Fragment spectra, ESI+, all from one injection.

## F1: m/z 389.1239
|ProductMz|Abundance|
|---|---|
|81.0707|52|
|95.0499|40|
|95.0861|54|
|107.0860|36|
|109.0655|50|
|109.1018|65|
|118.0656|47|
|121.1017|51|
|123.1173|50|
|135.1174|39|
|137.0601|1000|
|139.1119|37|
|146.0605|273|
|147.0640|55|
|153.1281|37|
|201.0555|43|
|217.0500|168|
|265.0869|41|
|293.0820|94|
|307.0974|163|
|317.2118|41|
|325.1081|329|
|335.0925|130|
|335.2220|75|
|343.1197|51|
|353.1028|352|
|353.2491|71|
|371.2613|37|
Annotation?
C20H21O8+; most likely C20H20O8 as [M+H]+. No structure assigned. tR 688 s.
Peak formulas, by exact mass: 81.0707 C6H9+; 95.0499 C6H7O+; 95.0861 C7H11+; 109.0655 C7H9O+; 109.1018 C8H13+; 121.1017 C9H13+; 123.1173 C9H15+; 137.0601 C8H9O2+; 201.0555 C12H9O3+ (loss of C8H12O5); 217.0500 C12H9O4+ (loss of C8H12O4); 265.0869 C17H13O3+ (loss of C3H8O5); 293.0820 C18H13O4+ (loss of C2H8O4); 307.0974 C19H15O4+ (loss of CH6O4); 325.1081 C19H17O5+ (loss of CH2O2 + H2O); 335.0925 C20H15O5+ (loss of 3 H2O); 343.1197 C19H19O6+ (loss of CH2O2); 353.1028 C20H17O6+ (loss of 2 H2O)

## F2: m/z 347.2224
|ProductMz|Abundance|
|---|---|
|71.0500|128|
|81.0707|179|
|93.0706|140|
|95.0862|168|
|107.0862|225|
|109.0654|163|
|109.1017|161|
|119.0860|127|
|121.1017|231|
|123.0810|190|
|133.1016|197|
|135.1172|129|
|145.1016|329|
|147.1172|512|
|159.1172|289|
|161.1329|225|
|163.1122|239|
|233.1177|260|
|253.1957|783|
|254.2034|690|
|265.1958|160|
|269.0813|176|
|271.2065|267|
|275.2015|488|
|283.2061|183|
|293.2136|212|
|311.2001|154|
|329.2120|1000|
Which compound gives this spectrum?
The ion is C21H31O4+. tR 688 s.
Peak formulas, by exact mass: 71.0500 C4H7O+; 81.0707 C6H9+; 93.0706 C7H9+; 95.0862 C7H11+; 107.0862 C8H11+; 109.0654 C7H9O+; 109.1017 C8H13+; 119.0860 C9H11+; 121.1017 C9H13+; 123.0810 C8H11O+; 133.1016 C10H13+; 135.1172 C10H15+; 145.1016 C11H13+; 147.1172 C11H15+; 159.1172 C12H15+ (loss of C9H16O4); 161.1329 C12H17+ (loss of C9H14O4); 163.1122 C11H15O+ (loss of C10H16O3); 233.1177 C14H17O3+ (loss of C7H14O); 253.1957 C19H25+ (loss of C2H6O4); 254.2034 C19H26+•; 265.1958 C20H25+ (loss of CH6O4); 271.2065 C19H27O+ (loss of C2H4O3); 275.2015 C18H27O2+ (loss of C3H4O2); 283.2061 C20H27O+ (loss of CH2O2 + H2O); 293.2136 C18H29O3+ (loss of C3H2O); 329.2120 C21H29O3+ (loss of H2O)

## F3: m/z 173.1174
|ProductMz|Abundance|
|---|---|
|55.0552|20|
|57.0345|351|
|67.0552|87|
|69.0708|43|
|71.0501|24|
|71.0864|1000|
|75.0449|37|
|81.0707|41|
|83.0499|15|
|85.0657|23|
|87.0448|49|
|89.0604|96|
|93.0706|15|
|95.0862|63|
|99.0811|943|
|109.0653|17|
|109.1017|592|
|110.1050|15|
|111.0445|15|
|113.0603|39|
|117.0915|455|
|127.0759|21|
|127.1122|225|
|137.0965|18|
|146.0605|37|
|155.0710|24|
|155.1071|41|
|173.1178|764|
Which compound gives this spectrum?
The ion is C9H17O3+. tR 684 s.
Peak formulas, by exact mass: 57.0345 C3H5O+ (loss of C6H12O2); 67.0552 C5H7+ (loss of C4H10O3); 69.0708 C5H9+ (loss of C4H8O3); 71.0864 C5H11+ (loss of C4H6O3); 81.0707 C6H9+ (loss of C3H8O3); 87.0448 C4H7O2+ (loss of C5H10O); 89.0604 C4H9O2+ (loss of C5H8O); 95.0862 C7H11+ (loss of C2H6O3); 99.0811 C6H11O+ (loss of C3H6O2); 109.1017 C8H13+ (loss of CH2O2 + H2O); 117.0915 C6H13O2+ (loss of C3H4O); 127.1122 C8H15O+ (loss of CH2O2); 155.1071 C9H15O2+ (loss of H2O); 173.1178 precursor

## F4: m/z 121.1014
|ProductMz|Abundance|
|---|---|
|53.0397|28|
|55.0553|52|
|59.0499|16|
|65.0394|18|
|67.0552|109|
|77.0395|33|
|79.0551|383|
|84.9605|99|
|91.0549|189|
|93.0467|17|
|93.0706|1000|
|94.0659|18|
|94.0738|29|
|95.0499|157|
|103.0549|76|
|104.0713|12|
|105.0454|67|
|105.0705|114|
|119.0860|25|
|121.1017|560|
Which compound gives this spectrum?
The ion is C9H13+. tR 684 s.
Peak formulas, by exact mass: 55.0553 C4H7+ (loss of C5H6); 67.0552 C5H7+ (loss of C4H6); 79.0551 C6H7+ (loss of C3H6); 91.0549 C7H7+ (loss of C2H6); 93.0706 C7H9+ (loss of C2H4); 105.0705 C8H9+ (loss of CH4); 121.1017 precursor
Structure candidates for C9H14O [M+H-H2O]+, most likely first: 0.13 2-methylocta-3,5,7-trien-2-ol, C=CC=CC=CC(C)(C)O; 0.09 nona-3,5,7-trien-2-ol, CC=CC=CC=CC(C)O; 0.04 2,6-dimethylhept-5-en-3-yn-2-ol, CC(C)=CC#CC(C)(C)O; 0.74 none of these

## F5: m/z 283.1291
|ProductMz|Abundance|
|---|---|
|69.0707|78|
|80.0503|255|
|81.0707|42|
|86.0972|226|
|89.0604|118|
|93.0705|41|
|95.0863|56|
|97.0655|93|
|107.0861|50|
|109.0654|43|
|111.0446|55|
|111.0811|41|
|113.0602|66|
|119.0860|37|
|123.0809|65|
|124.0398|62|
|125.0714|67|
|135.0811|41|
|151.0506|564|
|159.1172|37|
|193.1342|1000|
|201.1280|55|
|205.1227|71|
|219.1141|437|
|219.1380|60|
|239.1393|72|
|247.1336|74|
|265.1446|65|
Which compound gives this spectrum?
C13H19N2O5+; most likely C13H18N2O5 as [M+H]+. No structure assigned. tR 685 s.
Peak formulas, by exact mass: 69.0707 C5H9+; 80.0503 C5H6N+; 81.0707 C6H9+; 86.0972 C5H12N+ (loss of C8H7NO5); 89.0604 C4H9O2+ (loss of C9H10N2O3); 93.0705 C7H9+ (loss of C6H10N2O5); 95.0863 C7H11+ (loss of C6H8N2O5); 97.0655 C6H9O+ (loss of C7H10N2O4); 107.0861 C8H11+ (loss of C5H8N2O5); 109.0654 C7H9O+ (loss of C6H10N2O4); 111.0446 C6H7O2+ (loss of C7H12N2O3); 111.0811 C7H11O+ (loss of C6H8N2O4); 113.0602 C6H9O2+ (loss of C7H10N2O3); 123.0809 C8H11O+ (loss of C5H8N2O4); 124.0398 C6H6NO2+ (loss of C7H13NO3); 125.0714 C6H9N2O+ (loss of C7H10O4); 135.0811 C9H11O+ (loss of C4H8N2O4); 151.0506 C7H7N2O2+ (loss of C6H12O3); 193.1342 C11H17N2O+ (loss of C2H2O4); 219.1141 C12H15N2O2+ (loss of CH2O2 + H2O); 239.1393 C12H19N2O3+ (loss of CO2)
Structure candidates for C13H18N2O5 [M+H]+, most likely first: 0.21 CCC(C)C(NC(=O)Cn1cccc1C(=O)O)C(=O)O (in silico); 0.79 none of these

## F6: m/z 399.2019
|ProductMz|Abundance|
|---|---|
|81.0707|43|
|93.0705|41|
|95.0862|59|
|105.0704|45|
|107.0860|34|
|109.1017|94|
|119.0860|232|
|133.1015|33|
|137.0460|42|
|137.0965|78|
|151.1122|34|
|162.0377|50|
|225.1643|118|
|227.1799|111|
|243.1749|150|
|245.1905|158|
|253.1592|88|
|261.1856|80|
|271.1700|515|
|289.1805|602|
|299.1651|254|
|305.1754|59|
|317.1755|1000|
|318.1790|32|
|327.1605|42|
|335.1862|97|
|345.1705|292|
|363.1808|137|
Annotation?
C20H31O8+; most likely C20H30O8 as [M+H]+. No structure assigned. tR 682 s.
Peak formulas, by exact mass: 81.0707 C6H9+; 93.0705 C7H9+; 95.0862 C7H11+; 105.0704 C8H9+; 109.1017 C8H13+; 119.0860 C9H11+; 137.0460 C4H9O5+; 137.0965 C9H13O+; 225.1643 C17H21+ (loss of C3H10O8); 227.1799 C17H23+ (loss of C3H8O8); 243.1749 C17H23O+ (loss of C3H8O7); 245.1905 C17H25O+ (loss of C3H6O7); 253.1592 C18H21O+ (loss of C2H10O7); 261.1856 C17H25O2+ (loss of C3H6O6); 271.1700 C18H23O2+ (loss of C2H8O6); 289.1805 C18H25O3+ (loss of C2H6O5); 299.1651 C19H23O3+ (loss of CH8O5); 305.1754 C18H25O4+ (loss of C2H6O4); 317.1755 C19H25O4+ (loss of CH6O4); 327.1605 C20H23O4+ (loss of H8O4); 335.1862 C19H27O5+ (loss of CH2O2 + H2O); 345.1705 C20H25O5+ (loss of 3 H2O); 363.1808 C20H27O6+ (loss of 2 H2O)

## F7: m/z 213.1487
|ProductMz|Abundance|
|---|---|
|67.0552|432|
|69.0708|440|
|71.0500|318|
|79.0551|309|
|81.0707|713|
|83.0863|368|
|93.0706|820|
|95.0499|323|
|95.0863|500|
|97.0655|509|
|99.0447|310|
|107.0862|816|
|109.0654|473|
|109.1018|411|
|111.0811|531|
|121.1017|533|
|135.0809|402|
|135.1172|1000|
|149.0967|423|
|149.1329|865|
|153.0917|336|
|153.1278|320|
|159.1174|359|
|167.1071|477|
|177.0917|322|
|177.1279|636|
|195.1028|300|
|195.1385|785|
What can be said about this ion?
The ion is C12H21O3+. tR 683 s.
Peak formulas, by exact mass: 67.0552 C5H7+ (loss of C7H14O3); 69.0708 C5H9+ (loss of C7H12O3); 71.0500 C4H7O+ (loss of C8H14O2); 79.0551 C6H7+ (loss of C6H14O3); 81.0707 C6H9+ (loss of C6H12O3); 83.0863 C6H11+ (loss of C6H10O3); 93.0706 C7H9+ (loss of C5H12O3); 95.0499 C6H7O+ (loss of C6H14O2); 95.0863 C7H11+ (loss of C5H10O3); 97.0655 C6H9O+ (loss of C6H12O2); 99.0447 C5H7O2+ (loss of C7H14O); 107.0862 C8H11+ (loss of C4H10O3); 109.0654 C7H9O+ (loss of C5H12O2); 109.1018 C8H13+ (loss of C4H8O3); 111.0811 C7H11O+ (loss of C5H10O2); 121.1017 C9H13+ (loss of C3H8O3); 135.0809 C9H11O+ (loss of C3H10O2); 135.1172 C10H15+ (loss of C2H6O3); 149.0967 C10H13O+ (loss of C2H8O2); 149.1329 C11H17+ (loss of CH2O2 + H2O); 153.0917 C9H13O2+ (loss of C3H8O); 153.1278 C10H17O+ (loss of C2H4O2); 159.1174 C12H15+ (loss of 3 H2O); 167.1071 C10H15O2+ (loss of C2H6O); 177.1279 C12H17O+ (loss of 2 H2O); 195.1385 C12H19O2+ (loss of H2O)

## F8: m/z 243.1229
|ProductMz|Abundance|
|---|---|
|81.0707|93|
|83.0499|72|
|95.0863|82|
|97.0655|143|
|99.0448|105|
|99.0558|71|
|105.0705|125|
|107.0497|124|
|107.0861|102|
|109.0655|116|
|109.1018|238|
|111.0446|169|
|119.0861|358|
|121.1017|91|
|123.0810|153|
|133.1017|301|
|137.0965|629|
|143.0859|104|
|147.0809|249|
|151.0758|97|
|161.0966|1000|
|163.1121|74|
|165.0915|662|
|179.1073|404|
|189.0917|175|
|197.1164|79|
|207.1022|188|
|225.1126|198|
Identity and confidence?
C12H19O5+; most likely C12H18O5 as [M+H]+. No structure assigned. tR 685 s.
Peak formulas, by exact mass: 81.0707 C6H9+ (loss of C6H10O5); 83.0499 C5H7O+ (loss of C7H12O4); 95.0863 C7H11+ (loss of C5H8O5); 97.0655 C6H9O+ (loss of C6H10O4); 99.0448 C5H7O2+ (loss of C7H12O3); 105.0705 C8H9+ (loss of C4H10O5); 107.0497 C7H7O+ (loss of C5H12O4); 107.0861 C8H11+ (loss of C4H8O5); 109.0655 C7H9O+ (loss of C5H10O4); 109.1018 C8H13+ (loss of C4H6O5); 111.0446 C6H7O2+ (loss of C6H12O3); 119.0861 C9H11+ (loss of C3H8O5); 121.1017 C9H13+ (loss of C3H6O5); 123.0810 C8H11O+ (loss of C4H8O4); 133.1017 C10H13+ (loss of C2H6O5); 137.0965 C9H13O+ (loss of C3H6O4); 143.0859 C11H11+ (loss of CH8O5); 147.0809 C10H11O+ (loss of C2H8O4); 151.0758 C9H11O2+ (loss of C3H8O3); 161.0966 C11H13O+ (loss of CH6O4); 163.1121 C11H15O+ (loss of CH4O4); 165.0915 C10H13O2+ (loss of C2H6O3); 179.1073 C11H15O2+ (loss of CH2O2 + H2O); 189.0917 C12H13O2+ (loss of 3 H2O); 207.1022 C12H15O3+ (loss of 2 H2O); 225.1126 C12H17O4+ (loss of H2O)

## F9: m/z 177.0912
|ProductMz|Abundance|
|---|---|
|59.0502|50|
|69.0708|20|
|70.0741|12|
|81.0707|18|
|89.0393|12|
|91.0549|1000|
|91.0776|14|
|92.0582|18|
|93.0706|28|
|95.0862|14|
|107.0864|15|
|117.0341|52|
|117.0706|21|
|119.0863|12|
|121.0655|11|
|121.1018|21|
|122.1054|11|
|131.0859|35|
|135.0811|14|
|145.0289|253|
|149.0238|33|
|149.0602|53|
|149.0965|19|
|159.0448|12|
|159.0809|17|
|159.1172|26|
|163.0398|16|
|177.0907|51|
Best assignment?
The ion is C11H13O2+. tR 685 s.
Peak formulas, by exact mass: 59.0502 C3H7O+ (loss of C8H6O); 91.0549 C7H7+ (loss of C4H6O2); 117.0341 C8H5O+ (loss of C3H8O); 149.0602 C9H9O2+ (loss of C2H4); 177.0907 precursor
Structure candidates for C11H12O2 [M+H]+, most likely first: 0.17 Allyl phenylacetate, C=CCOC(=O)Cc1ccccc1; 0.83 none of these

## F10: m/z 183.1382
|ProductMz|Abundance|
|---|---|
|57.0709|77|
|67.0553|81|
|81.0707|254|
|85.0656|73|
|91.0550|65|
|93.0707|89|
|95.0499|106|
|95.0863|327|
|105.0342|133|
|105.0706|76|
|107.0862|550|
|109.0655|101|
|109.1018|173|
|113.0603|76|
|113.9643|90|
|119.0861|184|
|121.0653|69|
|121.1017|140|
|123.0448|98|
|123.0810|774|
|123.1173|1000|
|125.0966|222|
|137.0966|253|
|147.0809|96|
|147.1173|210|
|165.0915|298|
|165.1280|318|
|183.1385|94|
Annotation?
C11H19O2+; most likely C11H18O2 as [M+H]+. No structure assigned. tR 687 s.
Peak formulas, by exact mass: 57.0709 C4H9+ (loss of C7H10O2); 67.0553 C5H7+ (loss of C6H12O2); 81.0707 C6H9+ (loss of C5H10O2); 85.0656 C5H9O+ (loss of C6H10O); 91.0550 C7H7+ (loss of C4H12O2); 93.0707 C7H9+ (loss of C4H10O2); 95.0499 C6H7O+ (loss of C5H12O); 95.0863 C7H11+ (loss of C4H8O2); 105.0706 C8H9+ (loss of C3H10O2); 107.0862 C8H11+ (loss of C3H8O2); 109.0655 C7H9O+ (loss of C4H10O); 109.1018 C8H13+ (loss of C3H6O2); 113.0603 C6H9O2+ (loss of C5H10); 119.0861 C9H11+ (loss of C2H8O2); 121.0653 C8H9O+ (loss of C3H10O); 121.1017 C9H13+ (loss of C2H6O2); 123.0810 C8H11O+ (loss of C3H8O); 123.1173 C9H15+ (loss of C2H4O2); 125.0966 C8H13O+ (loss of C3H6O); 137.0966 C9H13O+ (loss of C2H6O); 147.1173 C11H15+ (loss of 2 H2O); 165.1280 C11H17O+ (loss of H2O); 183.1385 precursor

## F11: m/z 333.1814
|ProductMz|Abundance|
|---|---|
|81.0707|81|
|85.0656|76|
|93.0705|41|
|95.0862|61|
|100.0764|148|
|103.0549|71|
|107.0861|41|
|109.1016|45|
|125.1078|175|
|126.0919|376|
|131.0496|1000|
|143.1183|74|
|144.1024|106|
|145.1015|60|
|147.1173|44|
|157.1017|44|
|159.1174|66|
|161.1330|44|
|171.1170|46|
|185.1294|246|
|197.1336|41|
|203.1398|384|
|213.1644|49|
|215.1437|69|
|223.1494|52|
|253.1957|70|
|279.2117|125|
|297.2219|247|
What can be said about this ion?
C18H25N2O4+; most likely C18H24N2O4 as [M+H]+. No structure assigned. tR 687 s.
Peak formulas, by exact mass: 81.0707 C6H9+; 85.0656 C5H9O+; 93.0705 C7H9+; 95.0862 C7H11+; 100.0764 C5H10NO+; 103.0549 C8H7+; 107.0861 C8H11+; 109.1016 C8H13+; 125.1078 C7H13N2+; 126.0919 C7H12NO+; 131.0496 C9H7O+; 143.1183 C7H15N2O+ (loss of C11H10O3); 144.1024 C7H14NO2+ (loss of C11H11NO2); 145.1015 C11H13+ (loss of C7H12N2O4); 147.1173 C11H15+ (loss of C7H10N2O4); 157.1017 C12H13+ (loss of C6H12N2O4); 159.1174 C12H15+ (loss of C6H10N2O4); 161.1330 C12H17+ (loss of C6H8N2O4); 171.1170 C13H15+ (loss of C5H10N2O4); 185.1294 C9H17N2O2+ (loss of C9H8O2); 197.1336 C15H17+ (loss of C3H8N2O4); 203.1398 C9H19N2O3+ (loss of C9H6O); 213.1644 C16H21+ (loss of C2H4N2O4); 215.1437 C15H19O+ (loss of C3H6N2O3); 223.1494 C17H19+ (loss of CH6N2O4)

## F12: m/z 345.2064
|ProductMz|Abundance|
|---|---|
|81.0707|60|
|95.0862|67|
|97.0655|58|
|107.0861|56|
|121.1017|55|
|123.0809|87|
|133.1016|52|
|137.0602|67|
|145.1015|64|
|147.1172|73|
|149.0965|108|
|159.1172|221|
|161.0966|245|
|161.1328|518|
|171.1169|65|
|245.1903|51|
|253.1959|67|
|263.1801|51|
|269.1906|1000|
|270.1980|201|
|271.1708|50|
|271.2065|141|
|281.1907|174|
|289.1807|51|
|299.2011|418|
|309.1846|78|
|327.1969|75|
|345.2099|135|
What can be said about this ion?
The ion is C21H29O4+. Class: Steroids and steroid derivatives. tR 683 s.
Peak formulas, by exact mass: 81.0707 C6H9+; 95.0862 C7H11+; 97.0655 C6H9O+; 107.0861 C8H11+; 121.1017 C9H13+; 123.0809 C8H11O+; 133.1016 C10H13+; 137.0602 C8H9O2+; 145.1015 C11H13+; 147.1172 C11H15+ (loss of C10H14O4); 149.0965 C10H13O+ (loss of C11H16O3); 159.1172 C12H15+ (loss of C9H14O4); 161.0966 C11H13O+ (loss of C10H16O3); 161.1328 C12H17+ (loss of C9H12O4); 171.1169 C13H15+ (loss of C8H14O4); 245.1903 C17H25O+ (loss of C4H4O3); 253.1959 C19H25+ (loss of C2H4O4); 263.1801 C20H23+ (loss of CH6O4); 269.1906 C19H25O+ (loss of C2H4O3); 270.1980 C19H26O+•; 271.1708 C18H23O2+ (loss of C3H6O2); 271.2065 C19H27O+ (loss of C2H2O3); 281.1907 C20H25O+ (loss of CH2O2 + H2O); 289.1807 C18H25O3+ (loss of C3H4O); 299.2011 C20H27O2+ (loss of CH2O2); 327.1969 C21H27O3+ (loss of H2O); 345.2099 precursor

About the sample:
Organism: Mus musculus
Mass spectrometer: Q-Exactive
Preparation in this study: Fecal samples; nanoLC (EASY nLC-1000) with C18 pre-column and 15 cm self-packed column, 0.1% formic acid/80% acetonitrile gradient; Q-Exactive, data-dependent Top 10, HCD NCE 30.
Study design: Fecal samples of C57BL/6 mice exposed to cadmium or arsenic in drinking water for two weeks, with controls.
Method: nanoLC Q-Exactive positive DDA
Time: 2 weeks exposure
Material: feces
Medium: drinking water
Strain: C57BL/6
Dataset: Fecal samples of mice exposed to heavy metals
